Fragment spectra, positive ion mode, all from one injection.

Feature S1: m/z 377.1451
[172.0869[19.0] (C10H10N3+); 173.0910[1.2]; 190.0968[1.6]; 198.0653[7.5] (C11H8N3O+); 199.0692[1.0]; 200.0812[5.1] (C11H10N3O+); 216.0760[16.2]; 217.0800[1.4]; 218.0942[1.0]; 243.0871[100.0]; 244.0898[11.3]; 245.0939[1.8]; 359.1311[3.1]; 377.1446[21.9] (precursor)]
ID: Putatively Riboflavin (C17H20N4O6, [M+H]+): Cc1cc2nc3c(O)nc(=O)nc-3n(CC(O)C(O)C(O)CO)c2cc1C. (Organoheterocyclic compounds / Pteridines and derivatives). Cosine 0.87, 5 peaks. It comes off at 2.8 min.

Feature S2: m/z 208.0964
[91.0579[1.4]; 93.0711[2.7]; 103.0551[25.5] (C8H7+); 103.1026[1.0]; 104.0567[1.8]; 108.0809[2.1]; 118.0644[1.4] (C8H8N+ (loss of C3H6O3)); 120.0802[100.0] (C8H10N+ phenylalanine immonium); 121.0838[13.7]; 122.0956[2.3]; 150.1277[1.5]; 166.0853[1.0] (C9H12NO2+ (loss of C2H2O)); 167.1493[1.1]; 168.0792[1.2]; 169.0868[4.7]; 182.0981[1.7]; 194.0980[1.8]]
ID: Level 2: N-acetylphenylalanine | C11H13NO3 | [M+H]+ | CC(=O)NC(Cc1ccccc1)C(=O)O. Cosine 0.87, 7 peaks. It comes off at 2.8 min.

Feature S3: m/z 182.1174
[91.0540[42.5] (C7H7+ (loss of C3H9NO2)); 93.0682[17.3]; 95.0488[4.4] (C6H7O+ (loss of C4H9NO)); 96.0469[7.2]; 96.0818[6.0]; 103.0556[6.5]; 105.0704[10.2] (C8H9+ (loss of C2H7NO2)); 106.0675[8.4]; 107.0827[7.1]; 108.0809[30.1] (C7H10N+ (loss of C3H6O2)); 109.0643[12.1] (C7H9O+ (loss of C3H7NO)); 110.0600[5.1] (C6H8NO+ (loss of C4H8O)); 115.0562[3.8]; 117.0755[4.0]; 118.0641[3.9]; 119.0847[17.3] (C9H11+ (loss of CH5NO2)); 120.0822[13.4]; 121.0883[34.7] (C8H11N+•); 124.0772[16.7]; 134.0952[11.0]; 135.0802[6.5] (C9H11O+ (loss of CH5NO)); 136.0748[16.0] (C8H10NO+ (loss of C2H6O)); 136.1119[36.3] (C9H14N+ (loss of CH2O2)); 137.0609[7.8]; 137.0961[5.4] (C9H13O+ (loss of CH3NO)); 137.1169[4.6]; 138.0924[3.9]; 139.0997[5.7]; 147.0796[6.6] (C10H11O+ (loss of H2O + NH3)); 148.0760[4.8] (C9H10NO+ (loss of CH6O)); 149.0823[25.4]; 154.1235[6.2] (C9H16NO+ (loss of CO)); 164.1068[100.0] (C10H14NO+ (loss of H2O)); 165.0901[17.0] (C10H13O2+ (loss of NH3)); 165.1101[11.9]; 182.1182[8.5] (precursor)]
ID: Composition C10H16NO2+; not identified further. (p = 1.00). It comes off at 3.0 min.

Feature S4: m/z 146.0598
[89.0388[9.6] (C7H5+ (loss of C2H3NO)); 90.0452[7.2]; 91.0545[86.5] (C7H7+ (loss of C2HNO)); 92.0582[7.4]; 92.0883[1.3]; 92.9968[1.3]; 94.0385[1.6]; 116.0496[2.9]; 117.0573[100.0] (C8H7N+•); 117.1173[1.1]; 118.0643[81.0] (C8H8N+ (loss of CO)); 119.0678[6.9]; 120.0777[1.1]; 144.0441[1.3]]
ID: Composition C9H8NO+; not identified further. (p = 1.00). It comes off at 3.1 min.

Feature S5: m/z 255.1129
[108.0795[2.6]; 117.0575[6.6]; 124.1127[3.6]; 129.0680[4.9]; 130.0669[5.3]; 150.1263[4.6]; 154.0646[34.3] (C11H8N+); 155.0665[9.6]; 156.0809[8.3] (C11H10N+ (loss of C4H5NO2)); 163.0983[2.6]; 165.0696[5.3] (C13H9+ (loss of C2H6N2O2)); 166.0626[4.4]; 167.0718[21.7]; 168.0801[35.0] (C12H10N+ (loss of C3H5NO2)); 169.0869[8.2]; 170.0940[3.1]; 179.0610[8.1] (C12H7N2+ (loss of C3H8O2)); 180.0702[10.4]; 180.1027[8.1]; 181.0758[100.0] (C12H9N2+ (loss of C3H6O2)); 182.0917[27.0]; 183.0913[50.3] (C12H11N2+ (loss of C3H4O2)); 184.0927[7.8]; 191.0719[3.2]; 192.0799[6.8] (C14H10N+ (loss of CH5NO2)); 193.0797[5.4]; 194.0917[11.5]; 195.0914[4.4] (C13H11N2+ (loss of C2H4O2)); 196.0945[4.4]; 207.0902[4.1]; 209.1063[46.4] (C14H13N2+ (loss of CH2O2)); 210.1132[11.4]; 211.1232[47.9] (C14H15N2+ (loss of CO2)); 212.1252[10.4]; 236.1636[3.1]; 255.1127[13.8] (precursor)]
ID: Composition C15H15N2O2+; not identified further. (p = 0.99). It comes off at 2.7 min.

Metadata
Species: Mus musculus
Acquired on: impact
Material: caecum tissue
Extract: methanol-water (1:1)
Method: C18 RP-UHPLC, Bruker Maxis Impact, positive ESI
Health: healthy
Project: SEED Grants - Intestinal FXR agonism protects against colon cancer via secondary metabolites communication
